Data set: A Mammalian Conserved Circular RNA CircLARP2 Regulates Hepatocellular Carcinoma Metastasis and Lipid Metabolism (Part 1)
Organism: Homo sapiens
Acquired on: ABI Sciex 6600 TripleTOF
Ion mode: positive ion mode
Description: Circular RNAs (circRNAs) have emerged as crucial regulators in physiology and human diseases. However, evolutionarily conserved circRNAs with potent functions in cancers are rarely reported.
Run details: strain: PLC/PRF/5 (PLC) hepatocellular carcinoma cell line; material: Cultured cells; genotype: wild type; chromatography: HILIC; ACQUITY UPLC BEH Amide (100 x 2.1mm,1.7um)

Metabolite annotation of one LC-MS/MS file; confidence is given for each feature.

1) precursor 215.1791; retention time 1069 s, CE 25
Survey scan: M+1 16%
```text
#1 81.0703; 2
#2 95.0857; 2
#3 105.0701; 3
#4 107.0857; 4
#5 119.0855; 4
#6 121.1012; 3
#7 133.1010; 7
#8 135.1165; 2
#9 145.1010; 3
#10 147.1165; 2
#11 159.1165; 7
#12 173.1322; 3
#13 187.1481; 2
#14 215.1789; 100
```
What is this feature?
Ion formula C16H23+; adduct and structure open. Confidence 1.00.

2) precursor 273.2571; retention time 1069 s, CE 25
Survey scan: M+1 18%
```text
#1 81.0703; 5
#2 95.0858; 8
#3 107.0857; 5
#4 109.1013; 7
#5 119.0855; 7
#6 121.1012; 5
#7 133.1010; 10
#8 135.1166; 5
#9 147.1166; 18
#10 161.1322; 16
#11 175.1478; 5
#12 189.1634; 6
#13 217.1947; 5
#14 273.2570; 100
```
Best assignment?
Ion formula C20H33+; adduct and structure open. Confidence 1.00.

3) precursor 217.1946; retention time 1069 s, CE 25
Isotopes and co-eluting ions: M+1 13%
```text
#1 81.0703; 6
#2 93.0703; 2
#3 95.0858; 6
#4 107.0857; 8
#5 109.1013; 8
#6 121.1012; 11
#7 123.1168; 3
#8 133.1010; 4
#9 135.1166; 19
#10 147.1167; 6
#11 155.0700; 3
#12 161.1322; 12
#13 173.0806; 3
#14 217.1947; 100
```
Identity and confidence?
Ion formula C16H25+; adduct and structure open. Confidence 1.00.

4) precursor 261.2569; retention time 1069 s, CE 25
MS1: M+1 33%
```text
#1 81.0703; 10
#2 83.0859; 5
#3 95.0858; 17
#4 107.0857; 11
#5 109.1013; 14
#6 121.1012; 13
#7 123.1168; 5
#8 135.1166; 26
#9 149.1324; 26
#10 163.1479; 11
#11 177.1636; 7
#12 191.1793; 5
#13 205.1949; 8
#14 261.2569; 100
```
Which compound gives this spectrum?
Fragment formulas: 163.1479 C12H19+, 149.1324 C11H17+, 135.1166 C10H15+, 121.1012 C9H13+, 109.1013 C8H13+, 95.0858 C7H11+. Ion formula C19H33+; adduct and structure open. Likely class: Unsaturated hydrocarbons. Confidence 1.00.

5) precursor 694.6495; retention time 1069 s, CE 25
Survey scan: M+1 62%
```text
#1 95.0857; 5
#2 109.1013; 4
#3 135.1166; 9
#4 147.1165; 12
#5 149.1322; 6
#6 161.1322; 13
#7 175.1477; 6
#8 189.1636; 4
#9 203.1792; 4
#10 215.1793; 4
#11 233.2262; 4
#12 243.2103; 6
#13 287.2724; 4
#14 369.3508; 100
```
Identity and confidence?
Fragment formulas: 369.3508 C27H45+, 161.1322 C12H17+. Level 3: CE 20:2 | C47H80O2 | [M+NH4]+.

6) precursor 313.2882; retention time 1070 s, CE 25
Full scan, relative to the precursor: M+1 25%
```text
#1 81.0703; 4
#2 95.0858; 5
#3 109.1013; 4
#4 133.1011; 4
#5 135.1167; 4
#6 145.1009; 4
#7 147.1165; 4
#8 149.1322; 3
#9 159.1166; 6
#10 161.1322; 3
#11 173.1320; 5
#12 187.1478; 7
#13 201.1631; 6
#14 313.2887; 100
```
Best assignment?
Assigned ions: 201.1631 C15H21+, 187.1478 C14H19+, 159.1166 C12H15+, 95.0858 C7H11+. Ion formula C23H37+; adduct and structure open. Confidence 0.90.

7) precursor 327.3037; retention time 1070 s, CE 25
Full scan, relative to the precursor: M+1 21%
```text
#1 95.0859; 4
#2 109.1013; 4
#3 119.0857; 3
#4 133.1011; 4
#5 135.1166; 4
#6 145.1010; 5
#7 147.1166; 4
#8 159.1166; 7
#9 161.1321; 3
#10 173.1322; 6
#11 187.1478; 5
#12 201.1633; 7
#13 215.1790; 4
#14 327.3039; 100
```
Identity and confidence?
Ion formula probably C24H39+. Confidence 0.74.

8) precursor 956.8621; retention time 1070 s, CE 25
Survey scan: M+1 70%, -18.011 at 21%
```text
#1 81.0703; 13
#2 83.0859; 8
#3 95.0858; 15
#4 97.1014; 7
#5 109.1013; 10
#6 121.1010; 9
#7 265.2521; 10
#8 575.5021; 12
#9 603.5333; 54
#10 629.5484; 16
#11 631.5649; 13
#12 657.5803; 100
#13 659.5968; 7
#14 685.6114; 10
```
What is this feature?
Level 3: TG 58:4 | C61H110O6 | [M+NH4]+.

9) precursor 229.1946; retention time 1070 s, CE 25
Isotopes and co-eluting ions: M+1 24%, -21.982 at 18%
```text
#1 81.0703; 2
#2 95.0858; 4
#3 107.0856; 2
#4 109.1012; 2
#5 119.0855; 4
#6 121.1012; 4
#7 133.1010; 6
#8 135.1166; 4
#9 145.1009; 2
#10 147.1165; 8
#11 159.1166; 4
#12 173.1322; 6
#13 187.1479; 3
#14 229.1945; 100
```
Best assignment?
Assigned ions: 173.1322 C13H17+, 147.1165 C11H15+, 133.1010 C10H13+. Ion formula C17H25+; adduct and structure open. Confidence 0.99.

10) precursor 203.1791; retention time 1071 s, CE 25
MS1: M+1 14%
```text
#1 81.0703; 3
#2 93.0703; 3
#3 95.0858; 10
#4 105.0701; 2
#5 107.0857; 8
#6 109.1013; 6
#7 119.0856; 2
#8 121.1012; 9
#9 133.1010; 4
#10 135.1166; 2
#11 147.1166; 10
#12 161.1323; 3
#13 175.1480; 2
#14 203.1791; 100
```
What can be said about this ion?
Ion formula C15H23+; adduct and structure open. Confidence 1.00.

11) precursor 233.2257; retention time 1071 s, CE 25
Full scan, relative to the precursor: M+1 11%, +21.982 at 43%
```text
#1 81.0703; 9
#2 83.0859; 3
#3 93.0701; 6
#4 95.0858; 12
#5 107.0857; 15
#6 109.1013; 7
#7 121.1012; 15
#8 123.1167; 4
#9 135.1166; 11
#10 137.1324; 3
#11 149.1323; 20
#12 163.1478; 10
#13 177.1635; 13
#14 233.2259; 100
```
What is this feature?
Ion formula C17H29+; adduct and structure open. Confidence 1.00.

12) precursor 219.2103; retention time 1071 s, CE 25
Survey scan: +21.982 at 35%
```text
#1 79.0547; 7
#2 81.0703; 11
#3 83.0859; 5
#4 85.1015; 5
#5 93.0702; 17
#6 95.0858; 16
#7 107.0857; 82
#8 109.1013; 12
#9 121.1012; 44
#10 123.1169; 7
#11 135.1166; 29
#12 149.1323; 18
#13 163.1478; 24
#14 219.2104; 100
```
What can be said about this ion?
Ion formula C16H27+; adduct and structure open. Confidence 1.00.

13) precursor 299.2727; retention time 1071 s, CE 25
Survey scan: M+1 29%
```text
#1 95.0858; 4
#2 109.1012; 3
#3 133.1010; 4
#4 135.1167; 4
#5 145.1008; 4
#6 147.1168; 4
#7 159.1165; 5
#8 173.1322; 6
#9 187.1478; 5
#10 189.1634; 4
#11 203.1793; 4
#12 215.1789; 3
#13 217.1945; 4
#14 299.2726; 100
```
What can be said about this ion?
Ion formula C22H35+; adduct and structure open. Confidence 0.98.

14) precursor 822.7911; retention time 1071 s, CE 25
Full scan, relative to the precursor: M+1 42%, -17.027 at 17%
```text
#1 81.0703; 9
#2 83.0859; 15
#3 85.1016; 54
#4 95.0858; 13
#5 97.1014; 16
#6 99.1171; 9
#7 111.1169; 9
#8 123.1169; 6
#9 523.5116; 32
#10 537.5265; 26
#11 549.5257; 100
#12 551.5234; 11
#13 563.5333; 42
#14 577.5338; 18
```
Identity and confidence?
Fragment formulas: 549.5257 C36H69O3+, 97.1014 C7H13+, 85.1016 C6H13+, 83.0859 C6H11+. Ion formula probably C52H104NO5+.

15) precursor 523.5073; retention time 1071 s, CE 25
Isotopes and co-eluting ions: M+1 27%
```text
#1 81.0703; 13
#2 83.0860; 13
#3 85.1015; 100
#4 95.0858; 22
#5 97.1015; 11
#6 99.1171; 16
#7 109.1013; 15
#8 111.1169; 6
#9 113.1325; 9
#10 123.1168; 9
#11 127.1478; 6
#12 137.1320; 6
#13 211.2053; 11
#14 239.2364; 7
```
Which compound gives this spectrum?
Main product ions: 95.0858 C7H11+, 85.1015 C6H13+. Ion formula probably C34H67O3+. Confidence 0.77.

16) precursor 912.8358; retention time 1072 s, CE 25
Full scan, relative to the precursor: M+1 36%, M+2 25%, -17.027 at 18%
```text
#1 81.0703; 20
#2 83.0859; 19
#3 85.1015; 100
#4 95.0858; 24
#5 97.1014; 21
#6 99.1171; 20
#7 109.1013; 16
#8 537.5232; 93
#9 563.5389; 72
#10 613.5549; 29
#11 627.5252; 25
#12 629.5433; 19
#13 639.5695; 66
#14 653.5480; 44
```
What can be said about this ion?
Main product ions: 613.5549 C41H73O3+, 563.5389 C37H71O3+, 537.5232 C35H69O3+, 97.1014 C7H13+, 95.0858 C7H11+, 85.1015 C6H13+. Ion C59H110NO5+, likely [M+NH4]+ of C59H106O5; structure open. Likely class: Glycerolipids. Confidence 0.93.

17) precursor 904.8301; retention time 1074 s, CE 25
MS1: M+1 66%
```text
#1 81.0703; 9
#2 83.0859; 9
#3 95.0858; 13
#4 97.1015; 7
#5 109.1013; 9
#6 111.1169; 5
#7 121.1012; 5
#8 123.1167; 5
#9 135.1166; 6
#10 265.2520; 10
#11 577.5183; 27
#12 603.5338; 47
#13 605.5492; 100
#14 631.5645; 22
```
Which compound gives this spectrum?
Level 3: TG 54:2 | C57H106O6 | [M+NH4]+.

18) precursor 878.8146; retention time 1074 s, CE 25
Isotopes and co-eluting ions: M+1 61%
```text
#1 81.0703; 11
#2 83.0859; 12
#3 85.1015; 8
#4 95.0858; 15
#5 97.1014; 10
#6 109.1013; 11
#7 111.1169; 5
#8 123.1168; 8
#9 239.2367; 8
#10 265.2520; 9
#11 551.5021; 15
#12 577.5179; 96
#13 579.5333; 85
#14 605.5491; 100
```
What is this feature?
Fragments: 605.5491 C39H73O4+, 579.5333 C37H71O4+, 577.5179 C37H69O4+, 95.0858 C7H11+. [M+NH4]+ of TG 52:1, C55H104O6 (rule-based lipid annotation). Only the total of carbons and double bonds is known.

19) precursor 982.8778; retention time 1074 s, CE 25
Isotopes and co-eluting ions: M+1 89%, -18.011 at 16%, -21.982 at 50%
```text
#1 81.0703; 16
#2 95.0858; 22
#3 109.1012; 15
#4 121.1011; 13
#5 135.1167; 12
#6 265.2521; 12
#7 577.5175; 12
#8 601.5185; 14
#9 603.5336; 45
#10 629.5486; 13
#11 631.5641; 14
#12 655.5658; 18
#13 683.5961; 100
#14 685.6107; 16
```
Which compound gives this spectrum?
Lipid: TG 60:5 (C63H112O6, [M+NH4]+).

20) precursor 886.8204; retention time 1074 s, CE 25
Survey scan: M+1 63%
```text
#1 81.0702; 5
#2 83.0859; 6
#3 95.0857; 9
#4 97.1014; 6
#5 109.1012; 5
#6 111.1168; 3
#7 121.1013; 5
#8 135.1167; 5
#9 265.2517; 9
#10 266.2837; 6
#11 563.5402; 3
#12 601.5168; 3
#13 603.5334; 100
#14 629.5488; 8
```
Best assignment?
Ion formula probably C57H108NO5+.
